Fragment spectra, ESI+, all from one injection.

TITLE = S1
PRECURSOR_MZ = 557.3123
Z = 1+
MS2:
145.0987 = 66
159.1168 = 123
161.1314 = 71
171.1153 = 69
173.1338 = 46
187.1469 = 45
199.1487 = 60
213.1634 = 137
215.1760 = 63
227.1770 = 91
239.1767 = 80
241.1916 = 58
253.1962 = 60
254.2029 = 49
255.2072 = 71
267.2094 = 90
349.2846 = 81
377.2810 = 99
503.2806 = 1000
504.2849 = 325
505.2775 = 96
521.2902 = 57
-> Tentative composition C29H49O8S+. Another ion of the same compound would help confirm this. Observed at 311 s.
Peak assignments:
  145.0987 C11H13+
  159.1168 C12H15+
  161.1314 C12H17+
  171.1153 C13H15+
  173.1338 C10H21S+
  187.1469 C14H19+
  199.1487 C12H23S+
  215.1760 C16H23+
  227.1770 C17H23+
  239.1767 C18H23+
  241.1916 C18H25+
  253.1962 C16H29S+
  255.2072 C19H27+
  267.2094 C20H27+
  349.2846 C26H37+
  503.2806 C29H43O5S+ (loss of 3 H2O)
  505.2775 C25H45O8S+ (loss of C4H4)
  521.2902 C29H45O6S+ (loss of 2 H2O)

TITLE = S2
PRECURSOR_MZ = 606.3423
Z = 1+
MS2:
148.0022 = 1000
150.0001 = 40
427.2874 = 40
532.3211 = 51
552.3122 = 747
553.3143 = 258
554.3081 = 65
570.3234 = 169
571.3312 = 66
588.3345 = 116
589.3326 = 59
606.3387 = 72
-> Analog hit: (((3a,7a,14a)-3,7,14-trihydroxy-24-oxocholan-24-yl)amino)ethanesulfonic acid | CC(CCC(=O)NCCS(=O)(=O)O)C1CCC2(O)C3C(O)CC4CC(O)CCC4(C)C3CCC12C | [M+Na]+ | delta +68.0626 | +C5H8. Ion C31H53NNaO7S+, neutral C31H53NO7S. The link is tentative. Observed at 317 s.

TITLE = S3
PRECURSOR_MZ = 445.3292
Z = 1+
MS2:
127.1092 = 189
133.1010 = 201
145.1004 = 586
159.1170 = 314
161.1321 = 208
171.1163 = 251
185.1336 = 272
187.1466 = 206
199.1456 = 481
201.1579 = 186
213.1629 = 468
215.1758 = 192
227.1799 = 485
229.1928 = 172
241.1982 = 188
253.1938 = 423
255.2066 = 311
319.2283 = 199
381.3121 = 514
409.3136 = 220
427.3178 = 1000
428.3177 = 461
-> The ion is C28H45O4+. Likely class: Steroids and steroid derivatives. Observed at 330 s.
Peak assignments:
  127.1092 C8H15O+
  133.1010 C10H13+
  145.1004 C11H13+
  159.1170 C12H15+
  161.1321 C12H17+
  171.1163 C13H15+
  187.1466 C14H19+
  199.1456 C15H19+
  213.1629 C16H21+
  215.1758 C16H23+
  229.1928 C17H25+
  253.1938 C19H25+ (loss of C9H20O4)
  255.2066 C19H27+ (loss of C9H18O4)
  381.3121 C27H41O+ (loss of CH2O2 + H2O)
  427.3178 C28H43O3+ (loss of H2O)

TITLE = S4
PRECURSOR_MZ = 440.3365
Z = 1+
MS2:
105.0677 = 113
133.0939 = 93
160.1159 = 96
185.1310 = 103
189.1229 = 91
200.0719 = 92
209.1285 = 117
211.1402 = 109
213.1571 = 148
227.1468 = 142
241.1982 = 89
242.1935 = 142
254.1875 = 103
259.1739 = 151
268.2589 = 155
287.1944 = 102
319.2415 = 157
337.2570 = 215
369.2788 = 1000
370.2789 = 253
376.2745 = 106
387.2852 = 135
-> The ion is C25H46NO5+. Observed at 339 s.
Peak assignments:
  105.0677 C8H9+
  185.1310 C14H17+
  268.2589 C17H34NO+ (loss of C8H12O4)
  369.2788 C25H37O2+ (loss of H9NO3)
  387.2852 C25H39O3+ (loss of 2 H2O + NH3)

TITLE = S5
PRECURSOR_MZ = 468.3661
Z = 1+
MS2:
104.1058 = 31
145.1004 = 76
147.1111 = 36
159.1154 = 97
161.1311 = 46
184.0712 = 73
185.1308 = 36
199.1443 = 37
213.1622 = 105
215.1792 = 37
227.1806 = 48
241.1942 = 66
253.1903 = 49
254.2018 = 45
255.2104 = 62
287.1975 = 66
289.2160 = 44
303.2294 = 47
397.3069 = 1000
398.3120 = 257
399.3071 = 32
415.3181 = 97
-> Level 3: C27H46O5 | [M+NH4]+ | trihydroxycholestanoic acid or isomer | CC(CCCC(C)C1CCC2C3C(O)CC4CC(O)CCC4(C)C3CC(O)C12C)C(=O)O. (Steroids and steroid derivatives). Observed at 345 s.
Peak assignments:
  145.1004 C11H13+
  159.1154 C12H15+
  161.1311 C12H17+
  185.1308 C14H17+
  213.1622 C16H21+
  215.1792 C16H23+
  241.1942 C18H25+
  255.2104 C19H27+
  397.3069 C27H41O2+ (loss of H9NO3)
  415.3181 C27H43O3+ (loss of 2 H2O + NH3)

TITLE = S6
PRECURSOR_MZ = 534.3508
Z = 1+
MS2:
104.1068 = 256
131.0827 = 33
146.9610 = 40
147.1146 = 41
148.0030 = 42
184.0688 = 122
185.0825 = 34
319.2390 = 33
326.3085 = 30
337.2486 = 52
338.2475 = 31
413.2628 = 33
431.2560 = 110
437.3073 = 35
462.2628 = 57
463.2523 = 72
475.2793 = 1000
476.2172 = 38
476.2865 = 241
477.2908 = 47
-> C25H54NNaO7P+; most likely C25H54NO7P as [M+Na]+. No structure assigned. Likely class: Glycerophospholipids. Observed at 352 s.
Peak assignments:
  104.1068 C5H14NO+
  475.2793 C22H45NaO7P+ (loss of C3H9N)
Chance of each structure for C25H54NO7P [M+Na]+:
  54% 1-O-(2-methoxyhexadecyl)-glycerol-3-phosphocholine, CCCCCCCCCCCCCCC(COCC(O)COP(=O)([O-])OCC[N+](C)(C)C)OC
  5% CCCCCCCCCCCCCCCC(C)(O)OCC(O)COP(=O)([O-])OCC[N+](C)(C)C
  3% CCCCCCCCCCCCCCCCOCC(COP(=O)([O-])OCC[N+](C)(C)C)OCO (in silico)
  38% none of these

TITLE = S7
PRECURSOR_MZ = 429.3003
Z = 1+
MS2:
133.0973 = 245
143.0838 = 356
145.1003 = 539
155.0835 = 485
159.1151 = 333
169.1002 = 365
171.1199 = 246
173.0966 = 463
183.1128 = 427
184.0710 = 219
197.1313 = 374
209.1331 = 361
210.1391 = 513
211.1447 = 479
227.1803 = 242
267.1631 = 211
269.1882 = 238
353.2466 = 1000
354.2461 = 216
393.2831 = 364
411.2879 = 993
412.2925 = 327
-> The ion is C27H41O4+. Likely class: Steroids and steroid derivatives. Observed at 362 s.
Peak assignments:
  143.0838 C11H11+
  145.1003 C11H13+
  155.0835 C12H11+
  159.1151 C12H15+
  169.1002 C13H13+
  197.1313 C15H17+
  211.1447 C16H19+
  269.1882 C19H25O+ (loss of C8H16O3)
  353.2466 C24H33O2+ (loss of C3H8O2)
  411.2879 C27H39O3+ (loss of H2O)

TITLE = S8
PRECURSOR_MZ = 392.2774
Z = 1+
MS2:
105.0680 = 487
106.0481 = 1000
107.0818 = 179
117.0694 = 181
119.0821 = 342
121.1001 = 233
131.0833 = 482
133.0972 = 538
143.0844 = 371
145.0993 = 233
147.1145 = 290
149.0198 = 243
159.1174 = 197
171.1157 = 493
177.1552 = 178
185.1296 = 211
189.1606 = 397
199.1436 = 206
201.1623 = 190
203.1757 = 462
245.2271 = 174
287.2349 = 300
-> C23H38NO4+; most likely C23H37NO4 as [M+H]+. No structure assigned. Likely class: Carboxylic acids and derivatives. Observed at 381 s.
Peak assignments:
  105.0680 C8H9+
  106.0481 C3H8NO3+
  117.0694 C9H9+
  121.1001 C9H13+
  131.0833 C10H11+
  143.0844 C11H11+
  145.0993 C11H13+
  147.1145 C11H15+
  171.1157 C13H15+
  185.1296 C14H17+
  189.1606 C14H21+
  201.1623 C15H21+ (loss of C8H17NO4)
  287.2349 C20H31O+ (loss of C3H7NO3)

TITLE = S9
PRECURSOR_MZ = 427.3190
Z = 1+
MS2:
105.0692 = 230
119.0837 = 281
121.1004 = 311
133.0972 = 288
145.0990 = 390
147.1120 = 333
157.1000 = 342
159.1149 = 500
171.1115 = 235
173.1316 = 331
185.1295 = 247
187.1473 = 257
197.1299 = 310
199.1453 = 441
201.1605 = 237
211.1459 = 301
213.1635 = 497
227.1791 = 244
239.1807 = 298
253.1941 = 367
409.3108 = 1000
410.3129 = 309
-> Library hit: COC(=O)C(C)=CCCC(C)C1CCC2C3C(O)CC4CC(O)CCC4(C)C3CC(O)C12C; C28H46O5; [M+H-2H2O]+. Observed at 382 s.
Peak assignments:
  105.0692 C8H9+
  119.0837 C9H11+
  121.1004 C9H13+
  145.0990 C11H13+
  157.1000 C12H13+
  159.1149 C12H15+
  173.1316 C13H17+
  185.1295 C14H17+
  187.1473 C14H19+
  197.1299 C15H17+
  199.1453 C15H19+
  201.1605 C15H21+
  211.1459 C16H19+
  213.1635 C16H21+
  227.1791 C17H23+
  253.1941 C19H25+ (loss of C9H18O3)
  409.3108 C28H41O2+ (loss of H2O)

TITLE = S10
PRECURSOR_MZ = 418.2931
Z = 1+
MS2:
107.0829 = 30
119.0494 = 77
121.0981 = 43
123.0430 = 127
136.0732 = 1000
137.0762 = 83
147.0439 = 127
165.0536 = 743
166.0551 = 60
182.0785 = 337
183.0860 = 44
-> C25H40NO4+; most likely C25H39NO4 as [M+H]+. No structure assigned. Likely class: Carboxylic acids and derivatives. Observed at 387 s.
Peak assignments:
  119.0494 C8H7O+
  123.0430 C7H7O2+
  136.0732 C8H10NO+
  147.0439 C9H7O2+
  165.0536 C9H9O3+
  182.0785 C9H12NO3+

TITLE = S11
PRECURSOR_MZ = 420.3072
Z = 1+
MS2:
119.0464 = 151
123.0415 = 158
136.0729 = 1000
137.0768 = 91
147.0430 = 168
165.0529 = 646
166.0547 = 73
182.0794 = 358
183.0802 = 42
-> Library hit: Tyr-C16:0; C25H41NO4; [M+H]+; c1cc(CC(NC(=O)CCCCCCCCCCCCCCC)C(=O)O)ccc1O. Branching and double-bond position are not determined by this spectrum. Observed at 408 s.
Peak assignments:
  147.0430 C9H7O2+
  165.0529 C9H9O3+
  182.0794 C9H12NO3+

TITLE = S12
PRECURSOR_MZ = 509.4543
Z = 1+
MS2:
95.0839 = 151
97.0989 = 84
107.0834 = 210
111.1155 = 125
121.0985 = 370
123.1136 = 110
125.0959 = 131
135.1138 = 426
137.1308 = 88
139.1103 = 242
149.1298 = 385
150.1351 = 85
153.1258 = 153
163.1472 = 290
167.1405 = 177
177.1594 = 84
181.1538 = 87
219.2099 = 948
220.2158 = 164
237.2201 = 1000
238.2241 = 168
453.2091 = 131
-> The ion is C32H61O4+. Likely class: Fatty Acyls. Observed at 425 s.
Peak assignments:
  95.0839 C7H11+
  97.0989 C7H13+
  107.0834 C8H11+
  111.1155 C8H15+
  125.0959 C8H13O+
  137.1308 C10H17+
  139.1103 C9H15O+
  149.1298 C11H17+
  153.1258 C10H17O+
  163.1472 C12H19+
  167.1405 C11H19O+
  219.2099 C16H27+
  237.2201 C16H29O+

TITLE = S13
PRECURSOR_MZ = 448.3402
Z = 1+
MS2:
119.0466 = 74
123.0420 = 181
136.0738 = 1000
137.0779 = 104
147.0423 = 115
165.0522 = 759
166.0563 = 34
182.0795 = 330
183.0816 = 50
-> Level 2: C27H45NO4 | [M+H]+ | CCCCCCCCCCCCCCCCCC(=O)NC(Cc1ccc(O)cc1)C(=O)O Chain, branch and double-bond positions are not determined. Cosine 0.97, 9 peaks. Observed at 439 s.
Peak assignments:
  123.0420 C7H7O2+
  136.0738 C8H10NO+
  147.0423 C9H7O2+
  165.0522 C9H9O3+
  182.0795 C9H12NO3+

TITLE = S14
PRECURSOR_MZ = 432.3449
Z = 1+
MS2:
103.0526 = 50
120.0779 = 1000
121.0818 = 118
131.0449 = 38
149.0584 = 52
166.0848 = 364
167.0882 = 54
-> [M+H]+ of C27H45NO3; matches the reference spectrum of C(=O)(O)C(Cc1ccccc1)NC(=O)CCCCCCCCCCCCCCCCC. Branching and double-bond position are not determined by this spectrum. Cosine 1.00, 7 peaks. Observed at 475 s.
Peak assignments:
  103.0526 C8H7+
  149.0584 C9H9O2+
  166.0848 C9H12NO2+

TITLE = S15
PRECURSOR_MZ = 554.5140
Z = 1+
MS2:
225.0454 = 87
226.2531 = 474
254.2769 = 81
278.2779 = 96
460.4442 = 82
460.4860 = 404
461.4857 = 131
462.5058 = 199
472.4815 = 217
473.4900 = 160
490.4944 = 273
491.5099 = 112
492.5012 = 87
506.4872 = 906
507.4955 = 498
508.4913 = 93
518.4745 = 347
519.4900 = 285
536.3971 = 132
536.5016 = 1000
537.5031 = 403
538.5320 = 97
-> C34H68NO4+; most likely C34H67NO4 as [M+H]+. No structure assigned. Observed at 486 s.
Peak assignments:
  226.2531 C15H32N+
  460.4442 C31H58NO+ (loss of C3H10O3)
  460.4860 C32H62N+ (loss of C2H6O4)
  472.4815 C33H62N+ (loss of CH6O4)
  490.4944 C33H64NO+ (loss of CH2O2 + H2O)
  506.4872 C33H64NO2+ (loss of CH4O2)
  536.5016 C34H66NO3+ (loss of H2O)

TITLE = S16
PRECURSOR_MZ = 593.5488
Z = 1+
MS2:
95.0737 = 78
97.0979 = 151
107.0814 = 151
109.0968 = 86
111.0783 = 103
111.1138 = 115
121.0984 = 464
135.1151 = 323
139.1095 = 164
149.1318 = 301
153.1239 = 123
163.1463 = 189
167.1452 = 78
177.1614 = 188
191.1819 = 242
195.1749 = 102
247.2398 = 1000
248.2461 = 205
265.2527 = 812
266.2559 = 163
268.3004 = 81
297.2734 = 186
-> The ion is C38H73O4+. Likely class: Fatty Acyls. Observed at 503 s.
Peak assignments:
  111.0783 C7H11O+
  135.1151 C10H15+
  139.1095 C9H15O+
  149.1318 C11H17+
  163.1463 C12H19+
  177.1614 C13H21+
  247.2398 C18H31+
  265.2527 C18H33O+

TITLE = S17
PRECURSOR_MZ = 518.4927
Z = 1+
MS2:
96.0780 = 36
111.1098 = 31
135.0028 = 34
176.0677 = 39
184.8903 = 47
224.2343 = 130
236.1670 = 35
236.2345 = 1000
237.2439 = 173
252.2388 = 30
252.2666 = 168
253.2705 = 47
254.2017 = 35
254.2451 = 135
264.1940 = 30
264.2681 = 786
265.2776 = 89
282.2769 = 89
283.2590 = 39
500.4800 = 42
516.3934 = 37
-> Fragments are those of a ceramide. Mass fits Cer 34:2;O2, C34H65NO3, as [M+H-H2O]+. Observed at 541 s.
Peak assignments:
  224.2343 C15H30N+
  236.2345 C16H30N+
  252.2666 C17H34N+
  254.2451 C16H32NO+
  264.2681 C18H34N+
  282.2769 C18H36NO+
  500.4800 C34H62NO+ (loss of H2O)

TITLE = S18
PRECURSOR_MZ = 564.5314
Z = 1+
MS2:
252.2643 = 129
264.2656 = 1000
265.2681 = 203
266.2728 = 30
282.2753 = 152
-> Lipid: Cer 18:1;O2/18:1 (C36H69NO3, [M+H]+). Observed at 566 s.
Peak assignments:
  252.2643 C17H34N+
  264.2656 C18H34N+
  282.2753 C18H36NO+

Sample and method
Source given for the study: animalia
MS platform: maXis
Preparation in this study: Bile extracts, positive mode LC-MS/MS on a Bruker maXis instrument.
Method: positive mode LC-MS/MS, maXis
Material: bile
Dataset: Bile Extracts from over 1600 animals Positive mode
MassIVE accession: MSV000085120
